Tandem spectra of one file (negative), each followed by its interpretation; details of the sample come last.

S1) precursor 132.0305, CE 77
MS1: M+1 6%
strong (>30%): 88.0406 [C3H6NO2- (loss of CO2)] 132.0305 [precursor]
medium (5-30%): 71.0140 [C3H3O2- (loss of CH3NO2)] 114.0206 [C4H4NO3- (loss of H2O)] 115.0041 [C4H3O4- (loss of NH3)]
What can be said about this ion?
[M-H]- of C4H7NO4: Aspartic acid, NC(CC(=O)O)C(=O)O. Likely class: Carboxylic acids and derivatives. Retention 701 s.
Candidates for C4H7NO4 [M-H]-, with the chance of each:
- 0.97 Aspartic acid, NC(CC(=O)O)C(=O)O
- 0.03 none of these

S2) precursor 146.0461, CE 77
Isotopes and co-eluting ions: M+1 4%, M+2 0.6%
strong (>30%): 102.0562 [C4H8NO2- (loss of CO2)] 128.0355 [C5H6NO3- (loss of H2O)] 146.0462 [precursor]
weak (<5%): 100.9338
What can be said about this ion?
[M-H]- of C5H9NO4: glutamic acid, NC(CCC(=O)O)C(=O)O. Likely class: Carboxylic acids and derivatives. Retention 701 s.
Candidates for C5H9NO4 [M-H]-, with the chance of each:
- 0.94 glutamic acid, NC(CCC(=O)O)C(=O)O
- 0.06 none of these

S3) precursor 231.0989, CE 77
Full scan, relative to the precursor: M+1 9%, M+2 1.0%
strong (>30%): 115.0879 [C5H11N2O-]
medium (5-30%): 71.0141 [C3H3O2-] 88.0406 [C3H6NO2-] 115.0039 [C4H3O4-] 116.0723 [C5H10NO2-] 143.1194 [C7H15N2O- (loss of C2O4)] 187.1089 [C8H15N2O3- (loss of CO2)] 231.0989 [precursor]
What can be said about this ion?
The ion is C9H15N2O5-. Retention 702 s.

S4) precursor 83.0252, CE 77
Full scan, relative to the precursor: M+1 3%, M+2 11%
strong (>30%): 41.0146 83.0252 [precursor]
medium (5-30%): 40.0068 68.0020 [C2N2O-•]
Identity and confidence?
C3H3N2O-; most likely C3H4N2O as [M-H]-. No structure assigned. Retention 702 s.
Candidates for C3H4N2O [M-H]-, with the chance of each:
- 0.43 N-cyanoacetamide, CC(=O)NC#N
- 0.57 none of these

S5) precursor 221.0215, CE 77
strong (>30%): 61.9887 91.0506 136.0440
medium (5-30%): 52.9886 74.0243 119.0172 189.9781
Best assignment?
Unassigned. Retention 703 s.

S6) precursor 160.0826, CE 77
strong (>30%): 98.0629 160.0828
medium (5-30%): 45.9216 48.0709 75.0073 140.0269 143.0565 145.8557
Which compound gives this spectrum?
Not annotated. Retention 704 s.

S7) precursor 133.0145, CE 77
strong (>30%): 71.0141 [C3H3O2- (loss of CH2O3)] 115.0039 [C4H3O4- (loss of H2O)] 133.0146 [precursor]
medium (5-30%): 49.9315 72.9932 [C2HO3- (loss of C2H4O2)] 89.0443 97.9318
What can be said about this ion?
The ion is C4H5O5-. Retention 704 s.

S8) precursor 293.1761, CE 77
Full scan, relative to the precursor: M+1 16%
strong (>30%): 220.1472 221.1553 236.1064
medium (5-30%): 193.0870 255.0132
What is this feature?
Unassigned. Retention 704 s.

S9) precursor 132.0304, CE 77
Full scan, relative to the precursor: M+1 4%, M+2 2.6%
strong (>30%): 88.0406 [C3H6NO2- (loss of CO2)] 132.0300 [precursor]
medium (5-30%): 71.0141 [C3H3O2- (loss of CH3NO2)] 115.0044 [C4H3O4- (loss of NH3)]
Annotation?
[M-H]- of C4H7NO4: Aspartic acid, NC(CC(=O)O)C(=O)O. Retention 704 s.
Candidates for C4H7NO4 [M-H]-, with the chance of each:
- 0.97 Aspartic acid, NC(CC(=O)O)C(=O)O
- 0.03 none of these

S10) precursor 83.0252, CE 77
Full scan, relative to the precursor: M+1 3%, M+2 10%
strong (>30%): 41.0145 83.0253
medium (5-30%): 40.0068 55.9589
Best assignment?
The ion is C3H3N2O-. Retention 706 s.
Candidates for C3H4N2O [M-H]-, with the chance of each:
- 0.28 1,3-Dihydroimidazol-2-one, O=c1[nH]cc[nH]1
- 0.04 Cyanoacetamide, N#CCC(N)=O
- 0.03 4H-1,3-oxazol-5-imine, N=C1CN=CO1
- 0.65 none of these

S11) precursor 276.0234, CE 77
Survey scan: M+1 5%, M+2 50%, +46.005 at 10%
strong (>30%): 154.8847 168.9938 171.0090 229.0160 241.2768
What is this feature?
Unassigned. Retention 706 s.

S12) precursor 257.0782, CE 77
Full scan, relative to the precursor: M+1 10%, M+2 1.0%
strong (>30%): 128.0355 [C5H6NO3-]
medium (5-30%): 82.0300 [C4H4NO-] 84.0459 [C4H6NO-] 113.0724 [C5H9N2O-] 127.0516 [C5H7N2O2-] 169.0986 [C8H13N2O2- (loss of C2O4)] 195.0778 [C9H11N2O3- (loss of CH2O3)] 213.0884 [C9H13N2O4- (loss of CO2)] 239.0678 [C10H11N2O5- (loss of H2O)] 257.0775 [precursor]
What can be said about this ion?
The ion is C10H13N2O6-. Retention 707 s.

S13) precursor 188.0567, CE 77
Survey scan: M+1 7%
strong (>30%): 59.0140 [C2H3O2- acetate or sugar cross-ring ion] 100.0773 [C5H10NO- (loss of C2O4)] 102.0564 [C4H8NO2- (loss of C3H2O3)] 128.0357 [C5H6NO3- (loss of C2H4O2)] 188.0577 [precursor]
medium (5-30%): 144.0680
Identity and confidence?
Level 2: N-acetyl-dl-glutamic acid | C7H11NO5 | [M-H]- | C(=O)(O)C(CCC(=O)O)N=C(C)O. Retention 708 s.

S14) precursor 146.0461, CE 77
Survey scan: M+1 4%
strong (>30%): 102.0563 [C4H8NO2- (loss of CO2)] 128.0356 [C5H6NO3- (loss of H2O)]
medium (5-30%): 47.0132 [CH3O2- (loss of C4H5NO2)] 55.9216 61.9881 81.9531 146.0464 [precursor]
Best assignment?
The ion is C5H8NO4-. Retention 709 s.

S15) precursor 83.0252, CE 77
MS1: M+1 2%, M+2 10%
strong (>30%): 41.0146 83.0253 [precursor]
medium (5-30%): 40.0067 41.9987 [CNO- (loss of C2H3N)] 65.9115 68.0020 [C2N2O-•] 76.8721
What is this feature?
C3H3N2O-; most likely C3H4N2O as [M-H]-. No structure assigned. Retention 709 s.
Candidates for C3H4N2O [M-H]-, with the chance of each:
- 0.43 N-cyanoacetamide, CC(=O)NC#N
- 0.57 none of these

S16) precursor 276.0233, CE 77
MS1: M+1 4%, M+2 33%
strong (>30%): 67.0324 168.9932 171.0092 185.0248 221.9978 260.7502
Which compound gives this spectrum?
Unknown. Retention 710 s.

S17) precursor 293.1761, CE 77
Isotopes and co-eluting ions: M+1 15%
strong (>30%): 220.1477 [C14H20O2-•] 221.1549 [C14H21O2- (loss of C3H4O2)] 236.1059 [C13H16O4-•]
medium (5-30%): 89.9106 104.8756 135.0329
What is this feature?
Formula only (level 4): ion C17H25O4-; adduct uncertain. Retention 712 s.

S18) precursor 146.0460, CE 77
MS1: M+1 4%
strong (>30%): 102.0564 [C4H8NO2- (loss of CO2)] 128.0354 [C5H6NO3- (loss of H2O)]
medium (5-30%): 61.9885 146.0464 [precursor]
What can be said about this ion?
The ion is C5H8NO4-. Retention 713 s.

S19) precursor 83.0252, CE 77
strong (>30%): 41.0147 83.0253 [precursor]
medium (5-30%): 41.9987 [CNO- (loss of C2H3N)] 68.8900
Identity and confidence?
The ion is C3H3N2O-. Retention 713 s.
Candidates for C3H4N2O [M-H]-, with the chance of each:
- 0.28 1,3-Dihydroimidazol-2-one, O=c1[nH]cc[nH]1
- 0.04 Cyanoacetamide, N#CCC(N)=O
- 0.04 4H-1,3-oxazol-5-imine, N=C1CN=CO1
- 0.64 none of these

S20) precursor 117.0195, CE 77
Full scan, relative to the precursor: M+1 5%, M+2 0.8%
strong (>30%): 73.0297 [C3H5O2- (loss of CO2)] 117.0196 [precursor]
medium (5-30%): 99.0090 [C4H3O3- (loss of H2O)]
Best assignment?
C4H5O4-; most likely C4H6O4 as [M-H]-. No structure assigned. Retention 716 s.
Candidates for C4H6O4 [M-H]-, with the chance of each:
- 0.36 Succinic acid, O=C(O)CCC(=O)O
- 0.64 none of these

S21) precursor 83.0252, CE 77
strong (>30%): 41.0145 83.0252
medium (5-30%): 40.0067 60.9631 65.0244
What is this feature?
C3H3N2O-; most likely C3H4N2O as [M-H]-. No structure assigned. Retention 717 s.
Candidates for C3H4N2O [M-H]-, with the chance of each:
- 0.11 N-cyanoacetamide, CC(=O)NC#N
- 0.89 none of these

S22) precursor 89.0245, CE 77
strong (>30%): 89.0246 [precursor]
medium (5-30%): 41.0033 [C2HO- (loss of CH4O2)] 41.0127 43.0191 [C2H3O- (loss of CH2O2)]
Annotation?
The ion is C3H5O3-. Retention 717 s.

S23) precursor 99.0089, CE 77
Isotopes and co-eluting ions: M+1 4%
strong (>30%): 55.0190 [C3H3O- (loss of CO2)] 99.0089 [precursor]
Identity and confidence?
C4H3O3-; most likely C4H4O3 as [M-H]-. No structure assigned. Retention 720 s.
Candidates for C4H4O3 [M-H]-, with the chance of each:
- 0.08 Succinic anhydride, O=C1CCC(=O)O1
- 0.08 4-oxooxetane-2-carbaldehyde, O=CC1CC(=O)O1
- 0.03 O=C(O)C1=CC1O (in silico)
- 0.81 none of these

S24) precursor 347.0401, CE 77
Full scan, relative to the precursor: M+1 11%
strong (>30%): 78.9591 [O3P- metaphosphate]
medium (5-30%): 96.9694 [H2O4P- dihydrogen phosphate] 135.0312 [C5H3N4O-] 347.0402 [precursor]
Best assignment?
Putatively Inosine-5'-monophosphate (C10H13N4O8P, [M-H]-): O=c1[nH]cnc2c1ncn2C1OC(COP(=O)(O)O)C(O)C1O Regioisomers cannot be ruled out by MS2. Retention 723 s.

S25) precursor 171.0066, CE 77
strong (>30%): 78.9592 [O3P- (loss of C3H8O3)]
medium (5-30%): 46.9138 106.9374 171.0045
Which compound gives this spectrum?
C3H8O6P-; most likely C3H9O6P as [M-H]-. No structure assigned. Retention 723 s.
Candidates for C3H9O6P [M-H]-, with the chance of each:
- 0.36 Glycerol 3-phosphate, O=P(O)(O)OCC(O)CO
- 0.09 Glycerol 2-phosphate, O=P(O)(O)OC(CO)CO
- 0.04 dimethoxymethyl dihydrogen phosphate, COC(OC)OP(=O)(O)O
- 0.51 none of these

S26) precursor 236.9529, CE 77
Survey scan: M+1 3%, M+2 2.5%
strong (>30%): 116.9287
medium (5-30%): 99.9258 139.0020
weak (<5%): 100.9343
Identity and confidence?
Unknown. Retention 725 s.

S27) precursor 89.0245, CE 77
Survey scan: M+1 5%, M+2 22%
strong (>30%): 43.0191 [C2H3O- (loss of CH2O2)] 89.0245 [precursor]
medium (5-30%): 48.9297 67.0298 73.9143
Annotation?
The ion is C3H5O3-. Possibly formed in the source. Retention 725 s.

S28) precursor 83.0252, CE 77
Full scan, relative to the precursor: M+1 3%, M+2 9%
strong (>30%): 41.0146 83.0253 [precursor]
medium (5-30%): 40.0068 49.0112 68.0019 [C2N2O-•]
weak (<5%): 50.9034
What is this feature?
C3H3N2O-; most likely C3H4N2O as [M-H]-. No structure assigned. Retention 728 s.
Candidates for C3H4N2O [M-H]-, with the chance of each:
- 0.43 N-cyanoacetamide, CC(=O)NC#N
- 0.57 none of these

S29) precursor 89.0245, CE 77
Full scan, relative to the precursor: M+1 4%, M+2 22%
strong (>30%): 43.0191 [C2H3O- (loss of CH2O2)] 89.0246 [precursor]
medium (5-30%): 49.0412 52.8952
Best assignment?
The ion is C3H5O3-. Possibly formed in the source. Retention 729 s.

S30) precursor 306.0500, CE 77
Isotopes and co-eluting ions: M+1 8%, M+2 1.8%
strong (>30%): 78.9591 [O3P- metaphosphate]
medium (5-30%): 96.9697 [H2O4P- dihydrogen phosphate] 110.0360 [C4H4N3O-] 143.0464 176.9964 [C5H6O5P-] 195.0074 [C5H8O6P-] 306.0491 [precursor]
Annotation?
Level 2: 2'-deoxycytidine 5'-monophosphate | C9H14N3O7P | [M-H]- | Nc1ccn(C2CC(O)C(COP(=O)(O)O)O2)c(=O)n1 Isomers are not excluded. Retention 729 s.

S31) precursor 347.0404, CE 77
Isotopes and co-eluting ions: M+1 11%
strong (>30%): 78.9591 [O3P- metaphosphate]
medium (5-30%): 96.9698 [H2O4P- dihydrogen phosphate] 135.0318 [C5H3N4O-] 347.0423 [precursor]
Identity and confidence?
[M-H]- of C10H13N4O8P: Inosine-5'-monophosphate, O=c1nc[nH]c2c1ncn2C1OC(COP(=O)(O)O)C(O)C1O. Likely class: Purine nucleotides. Retention 730 s.
Candidates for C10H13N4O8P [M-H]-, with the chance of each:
- 0.91 Inosine-5'-monophosphate, O=c1nc[nH]c2c1ncn2C1OC(COP(=O)(O)O)C(O)C1O
- 0.09 none of these

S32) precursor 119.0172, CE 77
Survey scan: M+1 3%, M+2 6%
strong (>30%): 76.9701 [CHO2S- (loss of C3H6)] 119.0171 [precursor]
medium (5-30%): 59.9674 60.9752 [CHOS- (loss of C3H6O)] 98.9691 101.0072 [C4H5OS- (loss of H2O)]
What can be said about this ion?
Tentative composition C4H7O2S-. Retention 731 s.

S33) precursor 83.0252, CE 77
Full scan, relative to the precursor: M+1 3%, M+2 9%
strong (>30%): 41.0146 83.0253 [precursor]
medium (5-30%): 60.0010 68.0021 [C2N2O-•]
What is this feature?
C3H3N2O-; most likely C3H4N2O as [M-H]-. No structure assigned. Retention 732 s.
Candidates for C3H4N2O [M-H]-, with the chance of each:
- 0.43 N-cyanoacetamide, CC(=O)NC#N
- 0.57 none of these

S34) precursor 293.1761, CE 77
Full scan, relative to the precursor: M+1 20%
strong (>30%): 220.1478 [C14H20O2-•] 221.1549 [C14H21O2- (loss of C3H4O2)] 236.1053 [C13H16O4-•]
medium (5-30%): 65.0063 183.8232
What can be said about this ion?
The ion is C17H25O4-. Likely class: Prenol lipids. Retention 734 s.

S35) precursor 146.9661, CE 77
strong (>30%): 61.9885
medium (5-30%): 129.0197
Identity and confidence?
Unassigned. Retention 734 s.

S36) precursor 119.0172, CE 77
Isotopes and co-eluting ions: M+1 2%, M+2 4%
strong (>30%): 76.9701 [CHO2S- (loss of C3H6)] 119.0171 [precursor]
medium (5-30%): 59.9675 60.9754 [CHOS- (loss of C3H6O)] 87.9231 101.0065 [C4H5OS- (loss of H2O)]
weak (<5%): 97.0813
Annotation?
Tentative composition C4H7O2S-. Retention 734 s.

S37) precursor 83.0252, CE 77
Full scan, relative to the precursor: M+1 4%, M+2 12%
strong (>30%): 41.0146 83.0253 [precursor]
medium (5-30%): 40.0068 68.0018 [C2N2O-•]
What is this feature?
C3H3N2O-; most likely C3H4N2O as [M-H]-. No structure assigned. Retention 736 s.
Candidates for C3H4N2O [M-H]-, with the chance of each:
- 0.43 N-cyanoacetamide, CC(=O)NC#N
- 0.57 none of these

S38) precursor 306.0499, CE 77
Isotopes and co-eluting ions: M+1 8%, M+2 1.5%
strong (>30%): 78.9592 [O3P- metaphosphate]
medium (5-30%): 96.9696 [H2O4P- dihydrogen phosphate] 110.0361 [C4H4N3O-] 128.0357 146.8684 176.9960 [C5H6O5P-] 191.2343 195.0068 [C5H8O6P-]
Best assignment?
Putatively 2'-deoxycytidine 5'-monophosphate (C9H14N3O7P, [M-H]-): Nc1ccn(C2CC(O)C(COP(=O)(O)O)O2)c(=O)n1 No standard was run, so an isomer is possible. Retention 737 s.

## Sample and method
Organism or sample type: Escherichia coli
MS platform: Thermo Orbitrap Exploris 240
Material: bacterial cell pellet
Time: 0 h
Strain: clinical isolate
Dose: 4x MIC
Dataset: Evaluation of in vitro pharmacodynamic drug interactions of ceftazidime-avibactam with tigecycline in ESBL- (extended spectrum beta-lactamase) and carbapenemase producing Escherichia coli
